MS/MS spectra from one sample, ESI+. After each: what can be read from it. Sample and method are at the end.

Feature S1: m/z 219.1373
84.960 : 0.086
88.953 : 0.088
135.081 : 0.054 (C9H11O+)
163.075 : 0.232 (C10H11O2+)
180.931 : 0.058
205.123 : 0.125 (C13H17O2+)
219.138 : 1.000 (C14H19O2+ precursor)
Call: The ion is C14H19O2+. Elutes at 5.0 min.

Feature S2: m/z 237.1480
57.070 : 0.085 (C4H9+)
63.004 : 0.050
100.018 : 0.050
106.118 : 0.054
109.065 : 0.074 (C7H9O+)
163.075 : 0.066 (C10H11O2+)
173.132 : 0.066 (C13H17+)
191.143 : 1.000 (C13H19O+)
193.158 : 0.263 (C13H21O+)
219.137 : 0.390 (C14H19O2+)
237.149 : 0.307 (C14H21O3+ precursor)
Call: Likely formula C14H20O3 ([M+H]+, ion C14H21O3+). Elutes at 4.9 min.

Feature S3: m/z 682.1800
51.947 : 0.016
55.055 : 0.091 (C4H7+)
56.050 : 0.028
60.045 : 0.046 (C2H6NO+)
70.065 : 0.620 (C4H8N+)
72.081 : 0.567 (C4H10N+)
72.910 : 0.015
74.060 : 0.100 (C3H8NO+)
84.044 : 0.070 (C4H6NO+)
84.081 : 0.274 (C5H10N+)
86.096 : 1.000 (C5H12N+)
87.056 : 0.024
87.100 : 0.035
103.933 : 0.019
110.071 : 0.446 (C5H8N3+)
111.075 : 0.021
120.080 : 0.330 (C8H10N+)
127.086 : 0.025
129.102 : 0.295 (C6H13N2O+)
131.081 : 0.033
136.076 : 0.024
148.140 : 0.021
155.081 : 0.035
159.077 : 0.023
173.128 : 0.020
185.164 : 0.121 (C10H21N2O+)
390.967 : 0.020
Call: Level 4: C21H35N3O22 | [M+H]+. Elutes at 5.5 min.

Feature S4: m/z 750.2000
55.055 : 0.092 (C4H7+)
56.050 : 0.078 (C3H6N+)
60.045 : 0.071 (C2H6NO+)
67.062 : 0.014
70.065 : 0.735 (C4H8N+)
71.069 : 0.022
72.081 : 0.531 (C4H10N+)
74.060 : 0.041 (C3H8NO+)
83.061 : 0.033
84.044 : 0.036
84.081 : 0.343 (C5H10N+)
85.034 : 0.019
86.060 : 0.018
86.096 : 1.000 (C5H12N+)
87.100 : 0.039
93.045 : 0.019
102.055 : 0.079 (C4H8NO2+)
110.071 : 0.626 (C5H8N3+)
111.075 : 0.021
120.081 : 0.362 (C8H10N+)
125.996 : 0.016
127.086 : 0.020
129.102 : 0.252 (C6H13N2O+)
131.081 : 0.020
135.839 : 0.017
136.076 : 0.076 (C8H10NO+)
141.102 : 0.019
155.081 : 0.033
157.134 : 0.030
159.092 : 0.021
169.098 : 0.022
173.129 : 0.030
185.165 : 0.099 (C10H21N2O+)
673.027 : 0.024
Call: Best formula C25H39N3O23 as [M+H]+; not identified further. Elutes at 4.4 min.

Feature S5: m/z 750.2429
55.055 : 0.088 (C4H7+)
56.050 : 0.017
60.045 : 0.067 (C2H6NO+)
70.065 : 0.628 (C4H8N+)
71.069 : 0.019
72.081 : 0.517 (C4H10N+)
73.084 : 0.013
74.060 : 0.052 (C3H8NO+)
83.060 : 0.047 (C4H7N2+)
84.045 : 0.063 (C4H6NO+)
84.081 : 0.342 (C5H10N+)
86.096 : 1.000 (C5H12N+)
87.055 : 0.040
87.100 : 0.042
93.045 : 0.040
101.071 : 0.020
102.055 : 0.042 (C4H8NO2+)
110.071 : 0.596 (C5H8N3+)
111.074 : 0.020
120.080 : 0.310 (C8H10N+)
127.086 : 0.034
129.102 : 0.271 (C6H13N2O+)
131.081 : 0.045 (C5H11N2O2+)
136.075 : 0.059 (C8H10NO+)
136.086 : 0.015
141.102 : 0.034
155.082 : 0.069 (C7H11N2O2+)
157.133 : 0.029
159.077 : 0.013
159.091 : 0.034
167.092 : 0.016
169.097 : 0.014
173.128 : 0.034
185.164 : 0.074 (C10H21N2O+)
195.087 : 0.019
226.119 : 0.014
Call: Formula C26H43N3O22 ([M+H]+), rings plus double bonds: 7. No structure assigned. Elutes at 5.2 min.

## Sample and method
Acquired on: Q Exactive
Run details: run type: blank
Study: ABX 3D Mouse Plates 22-28
